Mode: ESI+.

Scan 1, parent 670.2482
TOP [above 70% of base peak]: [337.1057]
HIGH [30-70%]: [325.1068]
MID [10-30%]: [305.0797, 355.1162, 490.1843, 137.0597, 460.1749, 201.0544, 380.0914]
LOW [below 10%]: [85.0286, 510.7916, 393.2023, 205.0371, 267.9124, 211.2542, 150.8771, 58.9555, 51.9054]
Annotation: C34H40NO13+; most likely C34H39NO13 as [M+H]+. No structure assigned. Class: 2-arylbenzofuran flavonoids. Confidence 0.91. Elutes at 4.5 min.
Peak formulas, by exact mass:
  85.0286 = C4H5O2+
  137.0597 = C8H9O2+
  201.0544 = C12H9O3+
  305.0797 = C19H13O4+
  325.1068 = C19H17O5+
  337.1057 = C20H17O5+
  355.1162 = C20H19O6+
  460.1749 = C27H26NO6+
  490.1843 = C28H28NO7+

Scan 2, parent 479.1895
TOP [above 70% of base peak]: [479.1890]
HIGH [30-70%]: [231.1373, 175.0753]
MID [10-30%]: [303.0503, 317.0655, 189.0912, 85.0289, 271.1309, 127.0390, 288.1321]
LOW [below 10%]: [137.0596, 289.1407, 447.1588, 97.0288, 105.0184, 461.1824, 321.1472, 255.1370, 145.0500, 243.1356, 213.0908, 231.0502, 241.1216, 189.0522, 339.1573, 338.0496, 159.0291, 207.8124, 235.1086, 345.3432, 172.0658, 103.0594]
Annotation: Composition C24H31O10+; not identified further. Confidence 0.93. Elutes at 4.6 min.
Peak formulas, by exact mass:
  85.0289 = C4H5O2+
  97.0288 = C5H5O2+
  105.0184 = C3H5O4+
  127.0390 = C6H7O3+
  137.0596 = C8H9O2+
  145.0500 = C6H9O4+
  159.0291 = C6H7O5+
  175.0753 = C11H11O2+
  189.0912 = C12H13O2+
  213.0908 = C14H13O2+
  231.0502 = C9H11O7+
  231.1373 = C15H19O2+
  241.1216 = C16H17O2+
  255.1370 = C17H19O2+
  303.0503 = C15H11O7+
  317.0655 = C16H13O7+
  321.1472 = C21H21O3+
  339.1573 = C21H23O4+
  461.1824 = C24H29O9+ (loss of H2O)
  479.1890 = precursor

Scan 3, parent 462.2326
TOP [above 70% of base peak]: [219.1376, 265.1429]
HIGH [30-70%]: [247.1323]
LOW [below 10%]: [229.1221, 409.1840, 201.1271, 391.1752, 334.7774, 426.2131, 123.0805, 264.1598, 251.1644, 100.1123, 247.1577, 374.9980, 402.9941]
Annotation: C21H36NO10+; most likely C21H32O10 as [M+NH4]+. No structure assigned. Confidence 0.93. Elutes at 4.5 min.
Peak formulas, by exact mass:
  201.1271 = C14H17O+
  219.1376 = C14H19O2+
  229.1221 = C15H17O2+
  247.1323 = C15H19O3+
  265.1429 = C15H21O4+
  391.1752 = C21H27O7+ (loss of H9NO3)
  409.1840 = C21H29O8+ (loss of 2 H2O + NH3)

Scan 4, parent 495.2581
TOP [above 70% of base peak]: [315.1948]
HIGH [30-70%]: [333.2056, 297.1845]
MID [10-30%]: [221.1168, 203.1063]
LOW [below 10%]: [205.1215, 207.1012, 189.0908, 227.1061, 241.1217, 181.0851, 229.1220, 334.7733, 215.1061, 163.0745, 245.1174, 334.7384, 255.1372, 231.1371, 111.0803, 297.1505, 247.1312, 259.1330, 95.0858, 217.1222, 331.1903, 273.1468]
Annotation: Composition C26H39O9+; not identified further. Confidence 0.96. Elutes at 4.6 min.
Peak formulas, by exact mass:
  189.0908 = C12H13O2+
  203.1063 = C13H15O2+
  205.1215 = C13H17O2+
  207.1012 = C12H15O3+
  221.1168 = C13H17O3+
  227.1061 = C15H15O2+
  297.1845 = C20H25O2+
  315.1948 = C20H27O3+
  333.2056 = C20H29O4+

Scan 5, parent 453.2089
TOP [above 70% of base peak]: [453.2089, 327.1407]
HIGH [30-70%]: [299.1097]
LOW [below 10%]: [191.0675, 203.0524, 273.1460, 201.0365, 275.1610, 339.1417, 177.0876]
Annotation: C21H34NaO9+; most likely C21H34O9 as [M+Na]+. No structure assigned. Confidence 0.98. Elutes at 4.5 min.
Peak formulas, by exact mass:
  191.0675 = C9H12NaO3+
  201.0365 = C6H10NaO6+
  203.0524 = C6H12NaO6+
  273.1460 = C15H22NaO3+
  275.1610 = C15H24NaO3+
  299.1097 = C12H20NaO7+
  327.1407 = C14H24NaO7+
  453.2089 = precursor

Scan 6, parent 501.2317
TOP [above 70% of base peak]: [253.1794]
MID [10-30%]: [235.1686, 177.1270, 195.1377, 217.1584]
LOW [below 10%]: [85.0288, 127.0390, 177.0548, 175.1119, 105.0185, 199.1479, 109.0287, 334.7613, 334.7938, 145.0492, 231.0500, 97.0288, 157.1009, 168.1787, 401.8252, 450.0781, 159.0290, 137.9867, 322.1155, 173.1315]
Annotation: Composition C24H37O11+; not identified further. Confidence 0.91. Elutes at 4.6 min.
Peak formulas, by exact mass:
  85.0288 = C4H5O2+
  105.0185 = C3H5O4+
  127.0390 = C6H7O3+
  175.1119 = C12H15O+
  177.0548 = C10H9O3+
  177.1270 = C12H17O+
  195.1377 = C12H19O2+
  217.1584 = C15H21O+
  235.1686 = C15H23O2+
  253.1794 = C15H25O3+

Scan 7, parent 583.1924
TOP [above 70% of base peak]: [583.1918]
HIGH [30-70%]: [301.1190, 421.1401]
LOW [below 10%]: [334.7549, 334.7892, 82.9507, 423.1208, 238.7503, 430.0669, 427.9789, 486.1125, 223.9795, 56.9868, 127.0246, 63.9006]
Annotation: No confident match or formula. Elutes at 4.2 min.

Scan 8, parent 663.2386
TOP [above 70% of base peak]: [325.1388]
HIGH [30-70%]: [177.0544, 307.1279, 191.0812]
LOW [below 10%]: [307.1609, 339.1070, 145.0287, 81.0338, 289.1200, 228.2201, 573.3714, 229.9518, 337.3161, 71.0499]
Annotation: Composition C31H39N2O14+; not identified further. Confidence 0.96. Elutes at 4.6 min.
Peak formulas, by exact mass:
  177.0544 = C10H9O3+
  191.0812 = C10H11N2O2+
  307.1279 = C15H19N2O5+
  325.1388 = C15H21N2O6+

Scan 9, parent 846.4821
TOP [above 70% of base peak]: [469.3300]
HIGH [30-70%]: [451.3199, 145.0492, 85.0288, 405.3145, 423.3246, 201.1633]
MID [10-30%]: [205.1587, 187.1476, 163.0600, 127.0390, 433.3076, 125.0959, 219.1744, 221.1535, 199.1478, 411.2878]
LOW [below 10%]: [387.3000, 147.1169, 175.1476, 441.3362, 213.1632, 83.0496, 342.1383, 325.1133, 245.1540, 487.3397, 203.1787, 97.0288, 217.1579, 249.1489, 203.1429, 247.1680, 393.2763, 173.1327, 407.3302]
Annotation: C42H72NO16+; most likely C42H68O16 as [M+NH4]+. No structure assigned. Class: Prenol lipids. Confidence 0.99. Elutes at 4.9 min.
Peak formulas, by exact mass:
  83.0496 = C5H7O+
  85.0288 = C4H5O2+
  97.0288 = C5H5O2+
  125.0959 = C8H13O+
  127.0390 = C6H7O3+
  145.0492 = C6H9O4+
  147.1169 = C11H15+
  163.0600 = C6H11O5+
  173.1327 = C13H17+
  175.1476 = C13H19+
  187.1476 = C14H19+
  199.1478 = C15H19+
  201.1633 = C15H21+
  203.1429 = C14H19O+
  203.1787 = C15H23+
  205.1587 = C14H21O+
  213.1632 = C16H21+
  217.1579 = C15H21O+
  219.1744 = C15H23O+
  221.1535 = C14H21O2+
  245.1540 = C16H21O2+
  247.1680 = C16H23O2+
  249.1489 = C15H21O3+
  325.1133 = C12H21O10+
  342.1383 = C12H24NO10+
  393.2763 = C27H37O2+
  405.3145 = C29H41O+
  407.3302 = C29H43O+
  411.2878 = C27H39O3+
  423.3246 = C29H43O2+
  433.3076 = C30H41O2+
  441.3362 = C29H45O3+
  451.3199 = C30H43O3+
  469.3300 = C30H45O4+
  487.3397 = C30H47O5+

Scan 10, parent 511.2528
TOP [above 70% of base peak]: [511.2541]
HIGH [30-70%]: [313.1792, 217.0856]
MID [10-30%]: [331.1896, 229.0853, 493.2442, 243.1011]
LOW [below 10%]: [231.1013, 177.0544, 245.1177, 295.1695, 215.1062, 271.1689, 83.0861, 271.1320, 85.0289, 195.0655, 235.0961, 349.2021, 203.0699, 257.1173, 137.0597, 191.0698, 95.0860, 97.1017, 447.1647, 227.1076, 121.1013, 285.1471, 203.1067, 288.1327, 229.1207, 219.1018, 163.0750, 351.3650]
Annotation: Composition C26H39O10+; not identified further. Confidence 1.00. Elutes at 4.9 min.
Peak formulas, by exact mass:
  83.0861 = C6H11+
  85.0289 = C4H5O2+
  177.0544 = C10H9O3+
  195.0655 = C10H11O4+
  203.0699 = C12H11O3+
  215.1062 = C14H15O2+
  217.0856 = C13H13O3+
  229.0853 = C14H13O3+
  231.1013 = C14H15O3+
  235.0961 = C13H15O4+
  243.1011 = C15H15O3+
  245.1177 = C15H17O3+
  271.1320 = C17H19O3+
  271.1689 = C18H23O2+
  313.1792 = C20H25O3+
  331.1896 = C20H27O4+
  349.2021 = C20H29O5+
  493.2442 = C26H37O9+ (loss of H2O)
  511.2541 = precursor

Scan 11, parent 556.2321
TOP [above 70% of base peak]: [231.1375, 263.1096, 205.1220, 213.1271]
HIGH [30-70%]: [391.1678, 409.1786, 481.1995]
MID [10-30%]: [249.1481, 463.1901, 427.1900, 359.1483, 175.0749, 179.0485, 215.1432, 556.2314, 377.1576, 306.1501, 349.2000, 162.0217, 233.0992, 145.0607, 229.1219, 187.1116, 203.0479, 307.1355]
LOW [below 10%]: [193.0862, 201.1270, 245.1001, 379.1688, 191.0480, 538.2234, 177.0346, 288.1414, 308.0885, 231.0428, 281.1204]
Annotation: C25H38N3O9S+; most likely C25H37N3O9S as [M+H]+. No structure assigned. Class: Carboxylic acids and derivatives. Confidence 0.91. Elutes at 4.9 min.
Peak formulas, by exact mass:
  145.0607 = C5H9N2O3+
  162.0217 = C5H8NO3S+
  175.0749 = C11H11O2+
  187.1116 = C13H15O+
  193.0862 = C11H13O3+
  201.1270 = C14H17O+
  205.1220 = C13H17O2+
  213.1271 = C15H17O+
  215.1432 = C15H19O+
  229.1219 = C15H17O2+
  231.1375 = C15H19O2+
  233.0992 = C14H17OS+
  249.1481 = C15H21O3+
  263.1096 = C15H19O2S+
  281.1204 = C15H21O3S+
  288.1414 = C17H22NOS+
  307.1355 = C17H23O3S+
  349.2000 = C20H29O5+
  391.1678 = C20H27N2O4S+
  409.1786 = C20H29N2O5S+
  427.1900 = C20H31N2O6S+
  463.1901 = C23H31N2O6S+ (loss of C2H7NO3)
  481.1995 = C23H33N2O7S+ (loss of C2H5NO2)
  538.2234 = C25H36N3O8S+ (loss of H2O)
  556.2314 = precursor

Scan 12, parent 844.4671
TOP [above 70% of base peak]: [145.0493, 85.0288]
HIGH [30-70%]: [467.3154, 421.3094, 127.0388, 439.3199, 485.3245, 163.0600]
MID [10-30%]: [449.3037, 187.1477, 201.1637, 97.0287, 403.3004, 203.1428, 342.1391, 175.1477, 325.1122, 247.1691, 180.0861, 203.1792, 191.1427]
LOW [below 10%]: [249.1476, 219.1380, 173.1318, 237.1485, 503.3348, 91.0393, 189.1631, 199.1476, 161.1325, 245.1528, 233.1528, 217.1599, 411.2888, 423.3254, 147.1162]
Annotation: C42H66O16, [M+NH4]+: CC1CCC2(C(=O)OC3OC(COC4OC(CO)C(O)C(O)C4O)C(O)C(O)C3O)CCC3(C)C(=CCC4C5(C)CCC(O)C(C)(C(=O)O)C5CCC43C)C2C1(C)O or an isomer (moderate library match). Elutes at 4.9 min.
Peak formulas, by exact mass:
  85.0288 = C4H5O2+
  97.0287 = C5H5O2+
  127.0388 = C6H7O3+
  145.0493 = C6H9O4+
  147.1162 = C11H15+
  161.1325 = C12H17+
  173.1318 = C13H17+
  175.1477 = C13H19+
  187.1477 = C14H19+
  189.1631 = C14H21+
  199.1476 = C15H19+
  201.1637 = C15H21+
  203.1428 = C14H19O+
  203.1792 = C15H23+
  219.1380 = C14H19O2+
  233.1528 = C15H21O2+
  245.1528 = C16H21O2+
  247.1691 = C16H23O2+
  249.1476 = C15H21O3+
  403.3004 = C29H39O+
  421.3094 = C29H41O2+
  423.3254 = C29H43O2+
  439.3199 = C29H43O3+
  449.3037 = C30H41O3+
  467.3154 = C30H43O4+

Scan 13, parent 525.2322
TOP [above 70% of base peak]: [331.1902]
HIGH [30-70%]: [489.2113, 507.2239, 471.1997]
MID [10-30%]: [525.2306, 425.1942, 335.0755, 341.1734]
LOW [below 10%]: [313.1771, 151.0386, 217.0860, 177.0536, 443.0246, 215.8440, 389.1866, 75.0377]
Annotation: Tentative composition C26H37O11+. Confidence 0.69. Elutes at 4.3 min.
Peak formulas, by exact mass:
  151.0386 = C8H7O3+
  177.0536 = C10H9O3+
  217.0860 = C13H13O3+
  331.1902 = C20H27O4+
  335.0755 = C16H15O8+
  341.1734 = C21H25O4+
  425.1942 = C25H29O6+
  471.1997 = C26H31O8+ (loss of 3 H2O)
  489.2113 = C26H33O9+ (loss of 2 H2O)
  507.2239 = C26H35O10+ (loss of H2O)
  525.2306 = precursor

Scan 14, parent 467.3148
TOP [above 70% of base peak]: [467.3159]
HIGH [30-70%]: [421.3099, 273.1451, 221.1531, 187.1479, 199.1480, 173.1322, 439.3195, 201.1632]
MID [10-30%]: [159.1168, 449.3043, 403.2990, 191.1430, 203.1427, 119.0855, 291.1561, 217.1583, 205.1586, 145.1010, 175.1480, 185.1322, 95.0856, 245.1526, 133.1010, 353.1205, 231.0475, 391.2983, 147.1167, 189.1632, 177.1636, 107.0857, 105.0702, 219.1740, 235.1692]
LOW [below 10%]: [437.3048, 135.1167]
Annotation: Composition C30H43O4+; not identified further. Confidence 0.99. Elutes at 4.8 min.
Peak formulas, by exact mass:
  95.0856 = C7H11+
  105.0702 = C8H9+
  107.0857 = C8H11+
  119.0855 = C9H11+
  133.1010 = C10H13+
  135.1167 = C10H15+
  145.1010 = C11H13+
  147.1167 = C11H15+
  159.1168 = C12H15+
  173.1322 = C13H17+
  175.1480 = C13H19+
  177.1636 = C13H21+
  185.1322 = C14H17+
  187.1479 = C14H19+
  189.1632 = C14H21+
  191.1430 = C13H19O+
  199.1480 = C15H19+
  201.1632 = C15H21+
  203.1427 = C14H19O+
  205.1586 = C14H21O+
  217.1583 = C15H21O+
  219.1740 = C15H23O+
  221.1531 = C14H21O2+
  235.1692 = C15H23O2+
  245.1526 = C16H21O2+
  391.2983 = C28H39O+ (loss of C2H4O3)
  403.2990 = C29H39O+ (loss of CH2O2 + H2O)
  421.3099 = C29H41O2+ (loss of CH2O2)
  437.3048 = C29H41O3+ (loss of CH2O)
  439.3195 = C29H43O3+ (loss of CO)
  449.3043 = C30H41O3+ (loss of H2O)
  467.3159 = precursor

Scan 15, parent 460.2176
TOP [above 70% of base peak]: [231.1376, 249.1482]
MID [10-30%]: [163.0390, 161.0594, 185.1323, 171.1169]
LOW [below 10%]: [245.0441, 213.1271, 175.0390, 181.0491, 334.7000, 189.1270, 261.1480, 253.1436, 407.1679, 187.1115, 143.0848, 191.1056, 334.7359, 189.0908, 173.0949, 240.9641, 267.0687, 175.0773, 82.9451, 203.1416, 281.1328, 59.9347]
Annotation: C21H34NO10+; most likely C21H30O10 as [M+NH4]+. No structure assigned. Confidence 0.97. Elutes at 4.3 min.
Peak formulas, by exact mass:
  161.0594 = C10H9O2+
  163.0390 = C9H7O3+
  171.1169 = C13H15+
  175.0390 = C10H7O3+
  181.0491 = C9H9O4+
  185.1323 = C14H17+
  189.1270 = C13H17O+
  213.1271 = C15H17O+
  231.1376 = C15H19O2+
  245.0441 = C13H9O5+
  249.1482 = C15H21O3+
  253.1436 = C14H21O4+
  261.1480 = C16H21O3+
  407.1679 = C21H27O8+ (loss of 2 H2O + NH3)

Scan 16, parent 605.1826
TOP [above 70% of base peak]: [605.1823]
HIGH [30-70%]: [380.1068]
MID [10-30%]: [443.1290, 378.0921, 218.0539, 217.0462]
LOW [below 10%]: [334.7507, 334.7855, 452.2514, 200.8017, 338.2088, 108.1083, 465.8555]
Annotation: C27H34NaO14+; most likely C27H34O14 as [M+Na]+. No structure assigned. Confidence 0.91. Elutes at 4.3 min.
Peak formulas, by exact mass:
  217.0462 = C10H10NaO4+
  218.0539 = C10H11NaO4+•
  380.1068 = C16H21NaO9+•
  443.1290 = C21H24NaO9+
  605.1823 = precursor
Chance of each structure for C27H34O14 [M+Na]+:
  COc1cc(C(=O)C(CO)Oc2c(OC)cc(C=CCO)cc2OC2OC(CO)C(O)C(O)C2O)cc(OC)c1O (in silico): 11%
  COc1cc(C=CCO)cc2c1OC(CO)C(c1cc(OC)c(OC3OC(CO)C(O)C(O)C3O)c(OC)c1O)O2 (in silico): 4%
  other: 85%

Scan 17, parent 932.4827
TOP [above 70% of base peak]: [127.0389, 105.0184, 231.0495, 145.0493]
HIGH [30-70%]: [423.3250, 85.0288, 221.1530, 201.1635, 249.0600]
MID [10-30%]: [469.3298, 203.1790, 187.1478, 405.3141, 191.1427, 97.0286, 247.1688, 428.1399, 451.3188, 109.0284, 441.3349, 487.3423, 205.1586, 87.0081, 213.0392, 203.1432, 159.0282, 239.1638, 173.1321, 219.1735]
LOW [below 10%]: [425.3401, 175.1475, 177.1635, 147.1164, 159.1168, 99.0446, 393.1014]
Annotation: Composition C45H74NO19+; not identified further. Confidence 1.00. Elutes at 4.9 min.
Peak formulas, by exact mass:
  85.0288 = C4H5O2+
  87.0081 = C3H3O3+
  97.0286 = C5H5O2+
  99.0446 = C5H7O2+
  105.0184 = C3H5O4+
  109.0284 = C6H5O2+
  127.0389 = C6H7O3+
  145.0493 = C6H9O4+
  147.1164 = C11H15+
  159.0282 = C6H7O5+
  159.1168 = C12H15+
  173.1321 = C13H17+
  175.1475 = C13H19+
  177.1635 = C13H21+
  187.1478 = C14H19+
  191.1427 = C13H19O+
  201.1635 = C15H21+
  203.1432 = C14H19O+
  203.1790 = C15H23+
  205.1586 = C14H21O+
  213.0392 = C9H9O6+
  219.1735 = C15H23O+
  221.1530 = C14H21O2+
  231.0495 = C9H11O7+
  239.1638 = C14H23O3+
  247.1688 = C16H23O2+
  249.0600 = C9H13O8+
  393.1014 = C15H21O12+
  405.3141 = C29H41O+
  423.3250 = C29H43O2+
  425.3401 = C29H45O2+
  428.1399 = C15H26NO13+
  441.3349 = C29H45O3+
  451.3188 = C30H43O3+
  469.3298 = C30H45O4+
  487.3423 = C30H47O5+

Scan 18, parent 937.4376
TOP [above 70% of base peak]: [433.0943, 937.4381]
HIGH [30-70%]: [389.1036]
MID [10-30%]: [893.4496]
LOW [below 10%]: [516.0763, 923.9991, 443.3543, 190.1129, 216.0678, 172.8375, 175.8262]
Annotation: C45H70NaO19+; most likely C45H70O19 as [M+Na]+. No structure assigned. Another ion of the same compound would help confirm this. Confidence 0.92. Elutes at 4.9 min.
Peak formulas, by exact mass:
  389.1036 = C14H22NaO11+
  433.0943 = C15H22NaO13+
  893.4496 = C44H70NaO17+ (loss of CO2)
  937.4381 = precursor

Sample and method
Species: Thymus praecox
Acquired on: Orbitrap Fusion
Material: stem
Setting: botanical garden, adult live plants
Data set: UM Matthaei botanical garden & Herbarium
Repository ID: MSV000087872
